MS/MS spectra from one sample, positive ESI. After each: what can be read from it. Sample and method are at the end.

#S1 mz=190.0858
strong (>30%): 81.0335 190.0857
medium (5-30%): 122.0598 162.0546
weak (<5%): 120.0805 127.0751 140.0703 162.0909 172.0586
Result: Ion formula C11H12NO2+; adduct and structure open. Retention 74 s.
Assigned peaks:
  81.0335 C5H5O+
  120.0805 C8H10N+
  122.0598 C7H8NO+
  140.0703 C7H10NO2+
  162.0546 C9H8NO2+
  162.0909 C10H12NO+
  190.0857 C11H12NO2+ precursor

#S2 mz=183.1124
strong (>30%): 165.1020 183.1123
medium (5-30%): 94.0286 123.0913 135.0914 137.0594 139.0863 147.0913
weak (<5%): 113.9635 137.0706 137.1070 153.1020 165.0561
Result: Ion formula C9H15N2O2+; adduct and structure open. Possibly formed in the source. Retention 75 s.
Assigned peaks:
  94.0286 C5H4NO+
  123.0913 C7H11N2+
  135.0914 C8H11N2+
  137.0594 C8H9O2+
  139.0863 C7H11N2O+
  147.0913 C9H11N2+
  153.1020 C8H13N2O+
  165.1020 C9H13N2O+
  183.1123 C9H15N2O2+ precursor

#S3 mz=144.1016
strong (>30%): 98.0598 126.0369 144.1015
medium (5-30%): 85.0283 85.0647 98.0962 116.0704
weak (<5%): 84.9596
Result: Ion formula C7H14NO2+; adduct and structure open. Retention 76 s.
Assigned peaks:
  85.0283 C4H5O2+
  85.0647 C5H9O+
  98.0598 C5H8NO+
  98.0962 C6H12N+
  116.0704 C5H10NO2+
  144.1015 C7H14NO2+ precursor

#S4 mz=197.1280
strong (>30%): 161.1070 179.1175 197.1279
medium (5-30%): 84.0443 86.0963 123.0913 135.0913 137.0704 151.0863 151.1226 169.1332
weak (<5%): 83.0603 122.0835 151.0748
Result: Ion formula C10H17N2O2+; adduct and structure open. Retention 76 s.
Assigned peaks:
  83.0603 C4H7N2+
  84.0443 C4H6NO+
  86.0963 C5H12N+
  123.0913 C7H11N2+
  135.0913 C8H11N2+
  137.0704 C7H9N2O+
  151.0748 C9H11O2+
  151.0863 C8H11N2O+
  151.1226 C9H15N2+
  161.1070 C10H13N2+
  169.1332 C9H17N2O+
  179.1175 C10H15N2O+
  197.1279 C10H17N2O2+ precursor

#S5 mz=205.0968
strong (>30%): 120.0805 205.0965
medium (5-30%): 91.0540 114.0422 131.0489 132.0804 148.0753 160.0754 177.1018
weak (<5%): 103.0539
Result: Ion formula C11H13N2O2+; adduct and structure open. Likely class: Carboxylic acids and derivatives. Retention 77 s.
Assigned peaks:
  91.0540 C7H7+
  120.0805 C8H10N+
  131.0489 C9H7O+
  132.0804 C9H10N+
  148.0753 C9H10NO+
  160.0754 C10H10NO+
  177.1018 C10H13N2O+
  205.0965 C11H13N2O2+ precursor

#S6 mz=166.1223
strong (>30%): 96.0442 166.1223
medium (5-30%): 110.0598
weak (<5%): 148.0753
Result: Ion formula C10H16NO+; adduct and structure open. Retention 78 s.
Assigned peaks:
  96.0442 C5H6NO+
  110.0598 C6H8NO+
  166.1223 C10H16NO+ precursor

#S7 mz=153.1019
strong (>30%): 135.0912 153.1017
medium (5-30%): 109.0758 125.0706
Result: Ion formula C8H13N2O+; adduct and structure open. Retention 79 s.
Assigned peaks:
  109.0758 C6H9N2+
  125.0706 C6H9N2O+
  135.0912 C8H11N2+
  153.1017 C8H13N2O+ precursor

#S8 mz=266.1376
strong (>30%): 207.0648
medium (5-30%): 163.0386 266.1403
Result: Ion formula C14H20NO4+; adduct and structure open. Retention 80 s.
Assigned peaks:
  163.0386 C9H7O3+
  207.0648 C11H11O4+
  266.1403 C14H20NO4+ precursor

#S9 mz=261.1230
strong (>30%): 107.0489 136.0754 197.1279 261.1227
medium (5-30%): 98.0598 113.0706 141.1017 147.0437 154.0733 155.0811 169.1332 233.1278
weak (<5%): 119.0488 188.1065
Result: Tentative: cyclo(tyrosyl-prolyl) (C14H16N2O3, [M+H]+), O=C1C(Cc2ccc(O)cc2)N=C(O)C2CCCN12, or a close isomer. (Carboxylic acids and derivatives). Retention 82 s.
Assigned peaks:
  98.0598 C5H8NO+
  107.0489 C7H7O+
  113.0706 C5H9N2O+
  119.0488 C8H7O+
  136.0754 C8H10NO+
  147.0437 C9H7O2+
  155.0811 C7H11N2O2+
  188.1065 C12H14NO+
  233.1278 C13H17N2O2+
  261.1227 C14H17N2O3+ precursor

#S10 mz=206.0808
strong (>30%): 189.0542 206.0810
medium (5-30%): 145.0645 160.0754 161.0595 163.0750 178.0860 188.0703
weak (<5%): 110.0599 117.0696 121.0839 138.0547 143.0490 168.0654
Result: Ion formula C11H12NO3+; adduct and structure open. Retention 83 s.
Assigned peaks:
  110.0599 C6H8NO+
  138.0547 C7H8NO2+
  145.0645 C10H9O+
  160.0754 C10H10NO+
  161.0595 C10H9O2+
  163.0750 C10H11O2+
  178.0860 C10H12NO2+
  188.0703 C11H10NO2+
  189.0542 C11H9O3+
  206.0810 C11H12NO3+ precursor

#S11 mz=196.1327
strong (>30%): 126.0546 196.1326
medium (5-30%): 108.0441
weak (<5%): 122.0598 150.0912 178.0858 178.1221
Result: Ion formula C11H18NO2+; adduct and structure open. Retention 85 s.
Assigned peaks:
  108.0441 C6H6NO+
  126.0546 C6H8NO2+
  150.0912 C9H12NO+
  196.1326 C11H18NO2+ precursor

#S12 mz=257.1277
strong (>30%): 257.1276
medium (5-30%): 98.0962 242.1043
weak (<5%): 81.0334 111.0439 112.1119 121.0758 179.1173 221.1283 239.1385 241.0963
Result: Best ion formula, uncertain: C15H17N2O2+. Retention 87 s.
Assigned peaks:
  81.0334 C5H5O+
  98.0962 C6H12N+
  121.0758 C7H9N2+
  241.0963 C14H13N2O2+
  242.1043 C14H14N2O2+•
  257.1276 C15H17N2O2+ precursor

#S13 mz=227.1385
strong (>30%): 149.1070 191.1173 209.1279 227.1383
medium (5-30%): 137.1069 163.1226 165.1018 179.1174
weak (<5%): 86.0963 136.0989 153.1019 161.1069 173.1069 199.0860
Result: Likely formula C11H18N2O3 ([M+H]+, ion C11H19N2O3+). Likely class: Diazines. Retention 87 s.
Assigned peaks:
  137.1069 C8H13N2+
  149.1070 C9H13N2+
  161.1069 C10H13N2+
  163.1226 C10H15N2+
  165.1018 C9H13N2O+
  173.1069 C11H13N2+
  179.1174 C10H15N2O+
  191.1173 C11H15N2O+
  209.1279 C11H17N2O2+
  227.1383 C11H19N2O3+ precursor
Ranked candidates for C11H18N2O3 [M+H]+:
  Cc1nc(C)c(CC(O)C(O)CO)nc1C (in silico), p=12%
  other, p=88%

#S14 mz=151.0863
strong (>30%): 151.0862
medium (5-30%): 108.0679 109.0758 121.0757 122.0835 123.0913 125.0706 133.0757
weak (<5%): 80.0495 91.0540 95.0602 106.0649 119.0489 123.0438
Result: Likely formula C8H10N2O ([M+H]+, ion C8H11N2O+). Retention 88 s.
Assigned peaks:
  80.0495 C5H6N+
  91.0540 C7H7+
  95.0602 C5H7N2+
  106.0649 C7H8N+
  108.0679 C6H8N2+•
  109.0758 C6H9N2+
  121.0757 C7H9N2+
  122.0835 C7H10N2+•
  123.0913 C7H11N2+
  125.0706 C6H9N2O+
  133.0757 C8H9N2+
  151.0862 C8H11N2O+ precursor

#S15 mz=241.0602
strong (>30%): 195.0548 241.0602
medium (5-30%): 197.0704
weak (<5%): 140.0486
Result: Likely formula C13H8N2O3 ([M+H]+, ion C13H9N2O3+). Retention 90 s.
Assigned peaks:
  195.0548 C12H7N2O+
  197.0704 C12H9N2O+
  241.0602 C13H9N2O3+ precursor
Ranked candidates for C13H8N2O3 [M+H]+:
  6-Hydroxy-1-phenazinecarboxylic acid, O=C(O)c1cccc2nc3c(=O)cccc-3[nH]c12, p=30%
  Doqualast, O=C(O)c1ccc2nc3ccccn3c(=O)c2c1, p=19%
  other, p=51%

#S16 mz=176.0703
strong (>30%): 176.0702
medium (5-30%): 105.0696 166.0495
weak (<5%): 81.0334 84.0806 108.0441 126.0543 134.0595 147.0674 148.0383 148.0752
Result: Ion formula C10H10NO2+; adduct and structure open. Retention 92 s.
Assigned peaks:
  81.0334 C5H5O+
  105.0696 C8H9+
  108.0441 C6H6NO+
  126.0543 C6H8NO2+
  134.0595 C8H8NO+
  147.0674 C9H9NO+•
  148.0383 C8H6NO2+
  148.0752 C9H10NO+
  176.0702 C10H10NO2+ precursor

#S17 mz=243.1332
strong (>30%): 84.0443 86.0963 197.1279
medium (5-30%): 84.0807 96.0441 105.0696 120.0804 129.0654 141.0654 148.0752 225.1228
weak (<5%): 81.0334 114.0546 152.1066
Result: Likely formula C11H18N2O4 ([M+H]+, ion C11H19N2O4+). Likely class: Carboxylic acids and derivatives. Retention 92 s.
Assigned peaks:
  84.0443 C4H6NO+
  84.0807 C5H10N+
  86.0963 C5H12N+
  96.0441 C5H6NO+
  105.0696 C8H9+
  114.0546 C5H8NO2+
  120.0804 C8H10N+
  129.0654 C5H9N2O2+
  141.0654 C6H9N2O2+
  148.0752 C9H10NO+
  152.1066 C9H14NO+
  197.1279 C10H17N2O2+
  225.1228 C11H17N2O3+
Ranked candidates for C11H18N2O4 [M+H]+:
  3-(5-butan-2-yl-3,6-dioxopiperazin-2-yl)propanoic acid, CCC(C)C1NC(=O)C(CCC(=O)O)NC1=O, p=7%
  PyroglutamylIsoleucine, CCC(C)C(NC(=O)C1CCC(=O)N1)C(=O)O, p=6%
  Pyroglutamylleucine, CC(C)CC(NC(=O)C1CCC(=O)N1)C(=O)O, p=5%
  other, p=82%

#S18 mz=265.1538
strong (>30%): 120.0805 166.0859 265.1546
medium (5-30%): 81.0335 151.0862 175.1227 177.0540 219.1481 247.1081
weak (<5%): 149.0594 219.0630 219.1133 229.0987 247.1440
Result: Ion formula C14H21N2O3+; adduct and structure open. Likely class: Carboxylic acids and derivatives. Retention 96 s.
Assigned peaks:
  81.0335 C5H5O+
  120.0805 C8H10N+
  149.0594 C9H9O2+
  151.0862 C8H11N2O+
  166.0859 C9H12NO2+
  175.1227 C11H15N2+
  177.0540 C10H9O3+
  219.1133 C12H15N2O2+
  219.1481 C13H19N2O+
  265.1546 C14H21N2O3+ precursor

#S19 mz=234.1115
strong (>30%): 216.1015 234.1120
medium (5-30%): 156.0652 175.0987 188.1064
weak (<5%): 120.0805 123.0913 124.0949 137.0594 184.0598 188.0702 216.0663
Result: Likely formula C13H15NO3 ([M+H]+, ion C13H16NO3+). Retention 96 s.
Assigned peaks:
  137.0594 C8H9O2+
  156.0652 C7H10NO3+
  188.1064 C12H14NO+
  216.1015 C13H14NO2+
  234.1120 C13H16NO3+ precursor
Ranked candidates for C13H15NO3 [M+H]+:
  N-[2-(3,4-dihydroxyphenyl)ethyl]pent-4-ynamide, C#CCCC(=O)NCCc1ccc(O)c(O)c1, p=20%
  O=C(O)CCCC(=O)N1CCc2ccccc21, p=7%
  phyllantidine, O=C1C=C2C=CC3CC2(O1)C1CCCCN1O3, p=4%
  3-[1-(4-methoxyanilino)ethylidene]oxolan-2-one, COc1ccc(NC(C)=C2CCOC2=O)cc1, p=3%
  other, p=66%

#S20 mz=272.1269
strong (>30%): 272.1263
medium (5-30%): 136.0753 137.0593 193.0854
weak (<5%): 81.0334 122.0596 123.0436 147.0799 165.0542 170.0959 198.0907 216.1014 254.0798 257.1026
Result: Ion formula C16H18NO3+; adduct and structure open. Retention 98 s.
Assigned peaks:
  81.0334 C5H5O+
  122.0596 C7H8NO+
  123.0436 C7H7O2+
  136.0753 C8H10NO+
  137.0593 C8H9O2+
  147.0799 C10H11O+
  165.0542 C9H9O3+
  170.0959 C12H12N+
  193.0854 C11H13O3+
  198.0907 C13H12NO+
  216.1014 C13H14NO2+
  272.1263 C16H18NO3+ precursor

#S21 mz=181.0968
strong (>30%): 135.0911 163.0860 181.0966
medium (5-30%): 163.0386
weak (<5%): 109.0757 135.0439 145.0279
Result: Ion formula C9H13N2O2+; adduct and structure open. Retention 103 s.
Assigned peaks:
  109.0757 C6H9N2+
  135.0439 C8H7O2+
  135.0911 C8H11N2+
  163.0860 C9H11N2O+
  181.0966 C9H13N2O2+ precursor

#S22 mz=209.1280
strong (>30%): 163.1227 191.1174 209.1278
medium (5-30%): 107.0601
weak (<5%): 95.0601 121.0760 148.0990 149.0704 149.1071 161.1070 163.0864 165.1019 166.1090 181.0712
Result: Ion formula C11H17N2O2+; adduct and structure open. Retention 104 s.
Assigned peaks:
  95.0601 C5H7N2+
  107.0601 C6H7N2+
  121.0760 C7H9N2+
  149.0704 C8H9N2O+
  149.1071 C9H13N2+
  161.1070 C10H13N2+
  163.0864 C9H11N2O+
  163.1227 C10H15N2+
  165.1019 C9H13N2O+
  191.1174 C11H15N2O+
  209.1278 C11H17N2O2+ precursor

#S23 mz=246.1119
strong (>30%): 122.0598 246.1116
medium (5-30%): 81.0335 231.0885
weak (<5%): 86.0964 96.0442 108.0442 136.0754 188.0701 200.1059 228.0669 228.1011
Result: Ion formula C14H16NO3+; adduct and structure open. Retention 105 s.
Assigned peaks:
  81.0335 C5H5O+
  96.0442 C5H6NO+
  122.0598 C7H8NO+
  136.0754 C8H10NO+
  188.0701 C11H10NO2+
  228.1011 C14H14NO2+
  231.0885 C13H13NO3+•
  246.1116 C14H16NO3+ precursor

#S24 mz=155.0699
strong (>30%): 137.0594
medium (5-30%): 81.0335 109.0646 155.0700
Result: Likely formula C8H10O3 ([M+H]+, ion C8H11O3+). Retention 106 s.
Assigned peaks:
  81.0335 C5H5O+
  109.0646 C7H9O+
  137.0594 C8H9O2+
  155.0700 C8H11O3+ precursor

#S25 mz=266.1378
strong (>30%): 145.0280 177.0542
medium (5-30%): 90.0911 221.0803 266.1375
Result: Ion formula C14H20NO4+; adduct and structure open. Likely class: Cinnamic acids and derivatives. Retention 107 s.
Assigned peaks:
  90.0911 C4H12NO+
  145.0280 C9H5O2+
  177.0542 C10H9O3+
  221.0803 C12H13O4+
  266.1375 C14H20NO4+ precursor

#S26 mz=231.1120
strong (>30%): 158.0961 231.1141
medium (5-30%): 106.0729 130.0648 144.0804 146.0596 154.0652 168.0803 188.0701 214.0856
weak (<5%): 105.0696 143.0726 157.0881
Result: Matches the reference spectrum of Tetrahydroharman-3-carboxylic acid. Formula C13H14N2O2, ion [M+H]+, structure CC1NC(C(=O)O)Cc2c1[nH]c1ccccc21. Belongs to Alkaloids and derivatives > Harmala alkaloids. Retention 108 s.
Assigned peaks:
  130.0648 C9H8N+ indolylmethyl (quinolinium)
  144.0804 C10H10N+
  146.0596 C9H8NO+
  154.0652 C11H8N+
  158.0961 C11H12N+
  168.0803 C12H10N+
  188.0701 C11H10NO2+
  214.0856 C13H12NO2+
  231.1141 C13H15N2O2+ precursor

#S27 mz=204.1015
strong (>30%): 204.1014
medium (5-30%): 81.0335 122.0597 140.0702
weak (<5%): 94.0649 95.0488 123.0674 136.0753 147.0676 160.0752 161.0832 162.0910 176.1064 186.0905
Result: Ion formula C12H14NO2+; adduct and structure open. Retention 109 s.
Assigned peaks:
  81.0335 C5H5O+
  94.0649 C6H8N+
  95.0488 C6H7O+
  122.0597 C7H8NO+
  136.0753 C8H10NO+
  140.0702 C7H10NO2+
  147.0676 C9H9NO+•
  160.0752 C10H10NO+
  161.0832 C10H11NO+•
  162.0910 C10H12NO+
  176.1064 C11H14NO+
  186.0905 C12H12NO+
  204.1014 C12H14NO2+ precursor

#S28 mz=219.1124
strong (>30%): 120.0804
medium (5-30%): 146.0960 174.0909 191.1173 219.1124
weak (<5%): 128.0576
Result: Ion formula C12H15N2O2+; adduct and structure open. Likely class: Carboxylic acids and derivatives. Retention 110 s.
Assigned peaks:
  120.0804 C8H10N+
  146.0960 C10H12N+
  174.0909 C11H12NO+
  191.1173 C11H15N2O+
  219.1124 C12H15N2O2+ precursor
Ranked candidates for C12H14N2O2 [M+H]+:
  Cyclo(L-Phe-Ala), CC1NC(=O)C(Cc2ccccc2)NC1=O, p=46%
  other, p=54%

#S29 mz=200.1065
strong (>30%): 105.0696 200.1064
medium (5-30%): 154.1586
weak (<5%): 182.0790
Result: Ion formula C13H14NO+; adduct and structure open. Possibly formed in the source. Retention 112 s.
Assigned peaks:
  105.0696 C8H9+
  200.1064 C13H14NO+ precursor

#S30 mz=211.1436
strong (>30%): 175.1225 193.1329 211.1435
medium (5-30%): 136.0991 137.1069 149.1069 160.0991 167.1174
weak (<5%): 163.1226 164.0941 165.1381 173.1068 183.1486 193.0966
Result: Ion formula C11H19N2O2+; adduct and structure open. Retention 113 s.
Assigned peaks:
  136.0991 C8H12N2+•
  137.1069 C8H13N2+
  149.1069 C9H13N2+
  165.1381 C10H17N2+
  167.1174 C9H15N2O+
  175.1225 C11H15N2+
  193.1329 C11H17N2O+
  211.1435 C11H19N2O2+ precursor

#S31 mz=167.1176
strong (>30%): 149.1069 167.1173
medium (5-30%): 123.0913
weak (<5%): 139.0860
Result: Likely formula C9H14N2O ([M+H]+, ion C9H15N2O+). Retention 113 s.
Assigned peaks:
  123.0913 C7H11N2+
  149.1069 C9H13N2+
  167.1173 C9H15N2O+ precursor

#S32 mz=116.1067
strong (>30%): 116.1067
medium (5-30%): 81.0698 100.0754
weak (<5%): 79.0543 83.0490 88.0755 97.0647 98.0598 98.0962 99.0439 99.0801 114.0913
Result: Ion formula C6H14NO+; adduct and structure open. Retention 113 s.
Assigned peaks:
  81.0698 C6H9+
  98.0962 C6H12N+
  100.0754 C5H10NO+
  116.1067 C6H14NO+ precursor

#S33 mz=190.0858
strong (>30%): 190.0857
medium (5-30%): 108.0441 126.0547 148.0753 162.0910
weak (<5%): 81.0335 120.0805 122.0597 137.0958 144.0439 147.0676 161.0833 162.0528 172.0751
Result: Ion formula C11H12NO2+; adduct and structure open. Retention 114 s.
Assigned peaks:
  81.0335 C5H5O+
  108.0441 C6H6NO+
  120.0805 C8H10N+
  122.0597 C7H8NO+
  126.0547 C6H8NO2+
  144.0439 C9H6NO+
  147.0676 C9H9NO+•
  148.0753 C9H10NO+
  161.0833 C10H11NO+•
  162.0910 C10H12NO+
  172.0751 C11H10NO+
  190.0857 C11H12NO2+ precursor

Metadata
Instrument: Q Exactive
Run details: run type: standard; material: coffee stain extract; extract: methanol-water (1:1); method: C18 reverse phase, ESI positive, Q Exactive
Study: phase2 1000 teeth
